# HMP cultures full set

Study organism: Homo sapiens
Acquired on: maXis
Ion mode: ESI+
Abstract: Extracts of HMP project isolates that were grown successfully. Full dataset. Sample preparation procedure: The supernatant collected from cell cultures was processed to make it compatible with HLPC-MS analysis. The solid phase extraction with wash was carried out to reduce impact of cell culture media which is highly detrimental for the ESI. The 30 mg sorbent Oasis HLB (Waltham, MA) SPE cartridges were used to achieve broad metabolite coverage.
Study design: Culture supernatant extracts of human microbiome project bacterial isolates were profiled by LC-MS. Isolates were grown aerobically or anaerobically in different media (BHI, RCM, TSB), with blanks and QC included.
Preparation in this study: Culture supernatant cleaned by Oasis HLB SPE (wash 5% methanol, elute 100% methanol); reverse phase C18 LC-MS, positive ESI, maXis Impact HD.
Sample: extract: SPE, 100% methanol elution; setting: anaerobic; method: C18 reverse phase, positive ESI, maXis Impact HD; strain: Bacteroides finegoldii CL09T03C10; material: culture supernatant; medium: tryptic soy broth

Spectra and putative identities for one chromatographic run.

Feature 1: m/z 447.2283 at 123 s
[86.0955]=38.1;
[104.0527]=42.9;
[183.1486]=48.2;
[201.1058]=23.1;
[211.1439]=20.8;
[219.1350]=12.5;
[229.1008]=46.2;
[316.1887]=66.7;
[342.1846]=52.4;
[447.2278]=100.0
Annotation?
Likely formula C19H34N4O6S ([M+H]+, ion C19H35N4O6S+).
Candidates for C19H34N4O6S [M+H]+, with the chance of each: CSCCC(N)C(=O)N1CCCC1C(=O)NC(CC(C)C)C(=O)NC(CO)C(=O)O (in silico): 0.08 | CCC(C)C(NC(=O)C1CCCN1C(=O)C(N)CCSC)C(=O)NC(CO)C(=O)O (in silico): 0.07 | other: 0.85
Assigned peaks: 86.0955 = C5H12N+ | 104.0527 = C4H10NS+ | 183.1486 = C10H19N2O+ | 201.1058 = C9H17N2OS+ | 211.1439 = C11H19N2O2+ | 342.1846 = C16H28N3O3S+ | 447.2278 = C19H35N4O6S+ precursor

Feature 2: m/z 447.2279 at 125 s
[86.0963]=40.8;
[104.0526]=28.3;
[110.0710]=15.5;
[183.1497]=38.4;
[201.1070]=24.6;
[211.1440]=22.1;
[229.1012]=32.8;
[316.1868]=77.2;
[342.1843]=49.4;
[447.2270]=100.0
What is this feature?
Likely formula C19H34N4O6S ([M+H]+, ion C19H35N4O6S+).
Candidates for C19H34N4O6S [M+H]+, with the chance of each: CSCCC(N)C(=O)N1CCCC1C(=O)NC(CC(C)C)C(=O)NC(CO)C(=O)O (in silico): 0.08 | CCC(C)C(NC(=O)C1CCCN1C(=O)C(N)CCSC)C(=O)NC(CO)C(=O)O (in silico): 0.07 | other: 0.85
Assigned peaks: 86.0963 = C5H12N+ | 104.0526 = C4H10NS+ | 110.0710 = C5H8N3+ | 183.1497 = C10H19N2O+ | 211.1440 = C11H19N2O2+ | 316.1868 = C14H26N3O5+ | 342.1843 = C16H28N3O3S+ | 447.2270 = C19H35N4O6S+ precursor

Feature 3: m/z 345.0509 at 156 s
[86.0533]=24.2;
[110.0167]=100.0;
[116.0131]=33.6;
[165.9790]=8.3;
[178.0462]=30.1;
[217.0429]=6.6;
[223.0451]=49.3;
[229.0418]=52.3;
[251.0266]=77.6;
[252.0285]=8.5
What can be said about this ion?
Not annotated.

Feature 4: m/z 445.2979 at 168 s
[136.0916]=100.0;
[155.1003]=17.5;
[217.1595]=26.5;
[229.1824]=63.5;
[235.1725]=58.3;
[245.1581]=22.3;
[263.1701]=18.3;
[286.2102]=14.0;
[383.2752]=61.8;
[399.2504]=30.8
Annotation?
No confident match or formula.

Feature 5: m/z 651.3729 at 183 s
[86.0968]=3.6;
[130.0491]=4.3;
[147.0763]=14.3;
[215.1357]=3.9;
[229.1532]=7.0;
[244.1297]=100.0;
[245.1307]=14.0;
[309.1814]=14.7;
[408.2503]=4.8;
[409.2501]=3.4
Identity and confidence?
Likely formula C31H50N6O9 ([M+H]+, ion C31H51N6O9+).
Assigned peaks: 130.0491 = C5H8NO3+ | 147.0763 = C5H11N2O3+ | 244.1297 = C10H18N3O4+

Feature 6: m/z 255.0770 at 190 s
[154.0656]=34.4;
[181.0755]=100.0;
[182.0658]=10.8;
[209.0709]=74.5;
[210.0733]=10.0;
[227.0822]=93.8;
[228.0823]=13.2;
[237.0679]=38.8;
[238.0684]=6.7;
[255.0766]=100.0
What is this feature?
Likely formula C14H10N2O3 ([M+H]+, ion C14H11N2O3+).
Candidates for C14H10N2O3 [M+H]+, with the chance of each: 9H-Pyrido(3,4-b)indole-3-carboxylic acid, 1-acetyl-, CC(=O)c1nc(C(=O)O)cc2c1[nH]c1ccccc12: 0.15 | O=C(O)c1cc2c([nH]c3ccccc32)c(C=CO)n1 (in silico): 0.10 | other: 0.75
Assigned peaks: 154.0656 = C11H8N+ | 181.0755 = C12H9N2+ (C2H2O3 lost) | 209.0709 = C13H9N2O+ (CH2O2 lost) | 227.0822 = C13H11N2O2+ (CO lost) | 255.0766 = C14H11N2O3+ precursor

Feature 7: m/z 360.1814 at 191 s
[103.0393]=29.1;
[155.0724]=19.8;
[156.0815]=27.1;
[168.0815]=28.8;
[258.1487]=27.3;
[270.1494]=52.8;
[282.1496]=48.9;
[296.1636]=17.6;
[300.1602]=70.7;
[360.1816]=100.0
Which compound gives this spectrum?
Likely formula C20H25NO5 ([M+H]+, ion C20H26NO5+).
Assigned peaks: 103.0393 = C4H7O3+ | 155.0724 = C11H9N+• | 156.0815 = C11H10N+ | 168.0815 = C12H10N+ | 258.1487 = C16H20NO2+ | 270.1494 = C17H20NO2+ (C3H6O3 lost) | 282.1496 = C18H20NO2+ (C2H6O3 lost) | 296.1636 = C19H22NO2+ (CH2O2 + H2O lost) | 300.1602 = C18H22NO3+ (C2H4O2 lost) | 360.1816 = C20H26NO5+ precursor

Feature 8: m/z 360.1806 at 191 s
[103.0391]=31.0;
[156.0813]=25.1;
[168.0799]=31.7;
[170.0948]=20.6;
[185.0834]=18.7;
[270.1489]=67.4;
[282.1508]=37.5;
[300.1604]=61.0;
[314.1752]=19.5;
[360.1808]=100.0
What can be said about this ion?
Likely formula C20H25NO5 ([M+H]+, ion C20H26NO5+).
Assigned peaks: 103.0391 = C4H7O3+ | 156.0813 = C11H10N+ | 168.0799 = C12H10N+ | 185.0834 = C12H11NO+• | 270.1489 = C17H20NO2+ (C3H6O3 lost) | 300.1604 = C18H22NO3+ (C2H4O2 lost) | 314.1752 = C19H24NO3+ (CH2O2 lost) | 360.1808 = C20H26NO5+ precursor

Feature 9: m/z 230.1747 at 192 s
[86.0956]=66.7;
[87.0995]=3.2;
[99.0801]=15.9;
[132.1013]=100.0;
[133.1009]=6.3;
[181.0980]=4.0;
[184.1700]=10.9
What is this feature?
Likely formula C12H23NO3 ([M+H]+, ion C12H24NO3+).
Assigned peaks: 86.0956 = C5H12N+ | 99.0801 = C6H11O+ | 132.1013 = C6H14NO2+ (C6H10O lost) | 133.1009 = C10H13+ (C2H11NO3 lost) | 184.1700 = C11H22NO+ (CH2O2 lost)

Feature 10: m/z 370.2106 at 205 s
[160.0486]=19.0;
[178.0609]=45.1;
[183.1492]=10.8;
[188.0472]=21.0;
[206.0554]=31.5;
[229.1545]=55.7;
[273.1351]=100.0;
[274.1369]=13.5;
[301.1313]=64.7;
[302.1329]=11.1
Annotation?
No annotation.

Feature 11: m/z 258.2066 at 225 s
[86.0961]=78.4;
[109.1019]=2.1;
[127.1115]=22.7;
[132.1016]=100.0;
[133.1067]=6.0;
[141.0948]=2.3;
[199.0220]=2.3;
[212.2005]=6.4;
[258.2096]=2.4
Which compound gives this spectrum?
Likely formula C14H27NO3 ([M+H]+, ion C14H28NO3+).
Candidates for C14H27NO3 [M+H]+, with the chance of each: Leu-C8:0, CCCCCCCC(=O)NC(CC(C)C)C(=O)O: 0.14 | 3-methyl-2-(octanoylamino)pentanoic acid, CCCCCCCC(=O)NC(C(=O)O)C(C)CC (in silico): 0.06 | other: 0.80
Assigned peaks: 86.0961 = C5H12N+ | 127.1115 = C8H15O+ | 132.1016 = C6H14NO2+ | 212.2005 = C13H26NO+ (CH2O2 lost)

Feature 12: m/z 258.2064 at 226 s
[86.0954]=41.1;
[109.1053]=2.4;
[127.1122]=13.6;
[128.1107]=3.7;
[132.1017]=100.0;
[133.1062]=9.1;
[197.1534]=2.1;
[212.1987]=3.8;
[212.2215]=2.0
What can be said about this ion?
Likely formula C14H27NO3 ([M+H]+, ion C14H28NO3+).
Candidates for C14H27NO3 [M+H]+, with the chance of each: Leu-C8:0, CCCCCCCC(=O)NC(CC(C)C)C(=O)O: 0.14 | 3-methyl-2-(octanoylamino)pentanoic acid, CCCCCCCC(=O)NC(C(=O)O)C(C)CC (in silico): 0.06 | other: 0.80
Assigned peaks: 86.0954 = C5H12N+ | 127.1122 = C8H15O+ | 132.1017 = C6H14NO2+

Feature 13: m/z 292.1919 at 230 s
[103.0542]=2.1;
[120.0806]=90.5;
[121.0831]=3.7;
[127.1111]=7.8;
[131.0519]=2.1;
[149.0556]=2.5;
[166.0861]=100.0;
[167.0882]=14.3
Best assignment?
[M+H]+, C17H25NO3, CCCCCCCC(=O)NC(Cc1ccccc1)C(=O)O, Phe-C8:0 [level 2] No standard was run, so an isomer is possible.
Assigned peaks: 103.0542 = C8H7+ | 127.1111 = C8H15O+ | 166.0861 = C9H12NO2+

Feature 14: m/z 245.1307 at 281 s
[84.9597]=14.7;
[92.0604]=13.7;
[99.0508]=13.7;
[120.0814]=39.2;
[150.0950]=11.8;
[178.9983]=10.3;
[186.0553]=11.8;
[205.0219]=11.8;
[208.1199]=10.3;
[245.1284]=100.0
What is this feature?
Unknown.

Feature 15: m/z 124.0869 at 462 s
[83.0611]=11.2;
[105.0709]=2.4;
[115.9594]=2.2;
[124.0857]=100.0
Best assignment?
Composition C6H10N3+; not identified further.
Assigned peaks: 83.0611 = C4H7N2+ (C2H3N lost) | 124.0857 = C6H10N3+ precursor
